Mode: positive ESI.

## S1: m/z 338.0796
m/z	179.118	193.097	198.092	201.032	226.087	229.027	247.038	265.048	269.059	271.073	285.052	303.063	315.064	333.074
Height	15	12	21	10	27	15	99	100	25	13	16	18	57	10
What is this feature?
No annotation. Retention time: 127 s.

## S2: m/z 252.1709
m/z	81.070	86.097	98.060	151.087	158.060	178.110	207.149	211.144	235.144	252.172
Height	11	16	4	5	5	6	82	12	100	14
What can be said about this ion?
Tentative composition C13H22N3O2+. Retention time: 130 s.
Peaks: 81.070 C6H9+; 86.097 C5H12N+; 98.060 C5H8NO+; 151.087 C8H11N2O+; 207.149 C12H19N2O+; 211.144 C11H19N2O2+; 235.144 C13H19N2O2+; 252.172 C13H22N3O2+ precursor

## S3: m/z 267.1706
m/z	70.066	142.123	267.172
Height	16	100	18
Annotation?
Ion C14H23N2O3+, likely [M+H]+ of C14H22N2O3; structure open. Class: Carboxylic acids and derivatives. Retention time: 130 s.
Peaks: 70.066 C4H8N+; 142.123 C8H16NO+; 267.172 C14H23N2O3+ precursor

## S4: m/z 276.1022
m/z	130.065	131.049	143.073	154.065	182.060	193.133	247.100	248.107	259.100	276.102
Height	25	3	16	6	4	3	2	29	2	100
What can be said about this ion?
Ion formula C18H14NO2+; adduct and structure open. Retention time: 132 s.
Peaks: 130.065 C9H8N+; 131.049 C9H7O+; 143.073 C10H9N+•; 154.065 C11H8N+; 182.060 C12H8NO+; 248.107 C17H14NO+; 276.102 C18H14NO2+ precursor

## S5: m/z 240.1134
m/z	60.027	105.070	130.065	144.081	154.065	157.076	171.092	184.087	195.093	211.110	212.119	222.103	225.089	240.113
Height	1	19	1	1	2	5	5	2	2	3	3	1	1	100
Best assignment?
Tentative composition C14H14N3O+. Retention time: 140 s.
Peaks: 105.070 C8H9+; 130.065 C9H8N+; 144.081 C10H10N+; 154.065 C11H8N+; 157.076 C10H9N2+; 171.092 C11H11N2+; 184.087 C11H10N3+; 211.110 C13H13N3+•; 212.119 C13H14N3+; 222.103 C14H12N3+; 240.113 C14H14N3O+ precursor

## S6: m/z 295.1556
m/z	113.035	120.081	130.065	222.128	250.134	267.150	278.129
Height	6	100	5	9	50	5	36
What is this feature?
Best formula C17H18N4O as [M+H]+; not identified further. Retention time: 158 s.
Peaks: 120.081 C8H10N+; 130.065 C9H8N+; 222.128 C16H16N+; 250.134 C16H16N3+; 278.129 C17H16N3O+

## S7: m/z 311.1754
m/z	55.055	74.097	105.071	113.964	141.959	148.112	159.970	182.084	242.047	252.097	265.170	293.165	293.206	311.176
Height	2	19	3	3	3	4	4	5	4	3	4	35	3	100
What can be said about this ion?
Ion formula C19H23N2O2+; adduct and structure open. Retention time: 167 s.
Peaks: 55.055 C4H7+; 74.097 C4H12N+; 105.071 C8H9+; 148.112 C10H14N+; 182.084 C12H10N2+•; 265.170 C18H21N2+; 293.165 C19H21N2O+; 311.176 C19H23N2O2+ precursor

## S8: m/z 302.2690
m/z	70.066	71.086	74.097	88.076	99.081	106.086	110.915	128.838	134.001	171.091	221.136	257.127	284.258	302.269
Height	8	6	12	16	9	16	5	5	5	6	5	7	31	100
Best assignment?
Ion C17H36NO3+, likely [M+H]+ of C17H35NO3; structure open. Retention time: 177 s.
Peaks: 70.066 C4H8N+; 71.086 C5H11+; 74.097 C4H12N+; 88.076 C4H10NO+; 99.081 C6H11O+; 106.086 C4H12NO2+; 284.258 C17H34NO2+; 302.269 C17H36NO3+ precursor
Candidates for C17H35NO3 [M+H]+, with the chance of each: N,N-bis(2-hydroxyethyl)tridecanamide, CCCCCCCCCCCCC(=O)N(CCO)CCO (0.30); something else (0.70)

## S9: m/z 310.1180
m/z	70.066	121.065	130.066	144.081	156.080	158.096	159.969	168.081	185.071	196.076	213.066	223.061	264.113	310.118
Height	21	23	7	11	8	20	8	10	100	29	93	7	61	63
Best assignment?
Ion C17H16N3O3+, likely [M+H]+ of C17H15N3O3; structure open. Retention time: 181 s.
Peaks: 70.066 C4H8N+; 121.065 C8H9O+; 130.066 C9H8N+; 144.081 C10H10N+; 156.080 C11H10N+; 158.096 C11H12N+; 168.081 C12H10N+; 185.071 C11H9N2O+; 196.076 C13H10NO+; 213.066 C12H9N2O2+; 264.113 C16H14N3O+; 310.118 C17H16N3O3+ precursor
Candidates for C17H15N3O3 [M+H]+, with the chance of each: O=C(O)C1CCCN1C(=O)c1cc2c(cn1)[nH]c1ccccc12 (0.41); something else (0.59)

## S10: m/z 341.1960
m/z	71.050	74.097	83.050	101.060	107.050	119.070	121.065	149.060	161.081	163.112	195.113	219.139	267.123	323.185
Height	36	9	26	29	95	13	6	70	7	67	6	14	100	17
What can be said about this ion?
Ion formula C18H29O6+; adduct and structure open. Class: Benzene and substituted derivatives. Retention time: 195 s.
Peaks: 71.050 C4H7O+; 83.050 C5H7O+; 101.060 C5H9O2+; 107.050 C7H7O+; 119.070 C5H11O3+; 121.065 C8H9O+; 149.060 C9H9O2+; 161.081 C7H13O4+; 163.112 C11H15O+; 267.123 C14H19O5+; 323.185 C18H27O5+

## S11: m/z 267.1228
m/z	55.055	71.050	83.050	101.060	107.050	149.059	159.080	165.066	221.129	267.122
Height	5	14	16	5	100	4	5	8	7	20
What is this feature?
Ion formula C14H19O5+; adduct and structure open. Retention time: 196 s.
Peaks: 55.055 C4H7+; 71.050 C4H7O+; 83.050 C5H7O+; 101.060 C5H9O2+; 107.050 C7H7O+; 149.059 C9H9O2+; 159.080 C11H11O+; 267.122 C14H19O5+ precursor

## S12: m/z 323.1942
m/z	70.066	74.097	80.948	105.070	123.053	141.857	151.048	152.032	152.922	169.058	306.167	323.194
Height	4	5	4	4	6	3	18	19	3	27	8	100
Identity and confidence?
Ion C15H28N2NaO4+, likely [M+Na]+ of C15H28N2O4; structure open. Retention time: 214 s.
Peaks: 70.066 C4H8N+; 74.097 C4H12N+; 105.070 C8H9+; 123.053 C4H8N2NaO+; 151.048 C5H8N2NaO2+; 152.032 C5H7NNaO3+; 169.058 C5H10N2NaO3+; 323.194 C15H28N2NaO4+ precursor
Candidates for C15H28N2O4 [M+Na]+, with the chance of each: Gln-C10:0, CCCCCCCCCC(=O)NC(CCC(N)=O)C(=O)O (0.07); something else (0.93)

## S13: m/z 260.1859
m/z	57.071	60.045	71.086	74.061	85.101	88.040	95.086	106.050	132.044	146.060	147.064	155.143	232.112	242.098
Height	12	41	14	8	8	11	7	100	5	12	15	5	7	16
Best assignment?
Ion formula C13H26NO4+; adduct and structure open. Class: Carboxylic acids and derivatives. Retention time: 225 s.
Peaks: 57.071 C4H9+; 60.045 C2H6NO+; 71.086 C5H11+; 74.061 C3H8NO+; 85.101 C6H13+; 88.040 C3H6NO2+; 95.086 C7H11+; 106.050 C3H8NO3+; 155.143 C10H19O+

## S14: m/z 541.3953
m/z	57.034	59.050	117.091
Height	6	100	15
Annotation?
[M+H]+ of PPG (9) (C27H56O10); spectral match. C(OC(C)COC(C)COC(C)COC(C)COC(C)COC(C)COC(C)COC(C)CO)C(C)O A positional isomer or stereoisomer could give the same spectrum. Retention time: 228 s.
Peaks: 57.034 C3H5O+; 59.050 C3H7O+; 117.091 C6H13O2+

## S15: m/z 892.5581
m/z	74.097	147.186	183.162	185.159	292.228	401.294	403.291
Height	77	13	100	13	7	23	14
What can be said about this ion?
Unassigned. Retention time: 230 s.

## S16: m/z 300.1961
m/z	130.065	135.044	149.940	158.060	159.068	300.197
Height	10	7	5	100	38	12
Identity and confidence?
Ion formula C19H26NO2+; adduct and structure open. Retention time: 233 s.
Peaks: 130.065 C9H8N+; 135.044 C8H7O2+; 158.060 C10H8NO+; 159.068 C10H9NO+•; 300.197 C19H26NO2+ precursor

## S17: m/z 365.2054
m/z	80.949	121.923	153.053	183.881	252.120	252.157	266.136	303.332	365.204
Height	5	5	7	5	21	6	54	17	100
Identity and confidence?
Ion C17H30N2NaO5+, likely [M+Na]+ of C17H30N2O5; structure open. Class: Carboxylic acids and derivatives. Retention time: 240 s.
Peaks: 153.053 C6H10NaO3+; 252.120 C11H19NNaO4+; 252.157 C12H23NNaO3+; 266.136 C12H21NNaO4+; 365.204 C17H30N2NaO5+ precursor
Candidates for C17H30N2O5 [M+Na]+, with the chance of each: CC(C)CC(=O)C(=O)NC(CC(C)C)C(=O)NC(C(=O)O)C(C)C (in silico) (0.10); CCC(C)C(NC(=O)C(=O)CC(C)C)C(=O)NC(C(=O)O)C(C)C (in silico) (0.06); something else (0.84)

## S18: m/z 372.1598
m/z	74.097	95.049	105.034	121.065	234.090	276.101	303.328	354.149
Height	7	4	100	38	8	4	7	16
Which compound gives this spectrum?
Ion formula C24H22NO3+; adduct and structure open. Retention time: 250 s.
Peaks: 74.097 C4H12N+; 95.049 C6H7O+; 105.034 C7H5O+; 121.065 C8H9O+; 354.149 C24H20NO2+

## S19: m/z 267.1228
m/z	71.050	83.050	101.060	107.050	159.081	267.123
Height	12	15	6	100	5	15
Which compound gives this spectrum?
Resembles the [M+H-H2O]+ spectrum of Phomopsolid B (CC=C(C)C(=O)OC1C=CC(=O)OC1C=CC(O)C(C)O, m/z 279.1227); the precursor differs by -C. That gives C14H19O5+. The formula is firmer than the structure. Retention time: 262 s.
Peaks: 71.050 C4H7O+; 83.050 C5H7O+; 101.060 C5H9O2+; 107.050 C7H7O+; 267.123 C14H19O5+ precursor

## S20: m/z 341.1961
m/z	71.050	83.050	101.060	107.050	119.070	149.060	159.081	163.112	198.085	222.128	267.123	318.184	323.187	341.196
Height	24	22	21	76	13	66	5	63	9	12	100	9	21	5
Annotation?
Ion formula C18H29O6+; adduct and structure open. Retention time: 262 s.
Peaks: 71.050 C4H7O+; 83.050 C5H7O+; 101.060 C5H9O2+; 107.050 C7H7O+; 119.070 C5H11O3+; 149.060 C9H9O2+; 159.081 C11H11O+; 163.112 C11H15O+; 267.123 C14H19O5+; 341.196 C18H29O6+ precursor

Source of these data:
Source: Bacillus subtilis
Sample metadata: treatment: untreated control
Study: ChemProp2-Xenobiotic Metabolism
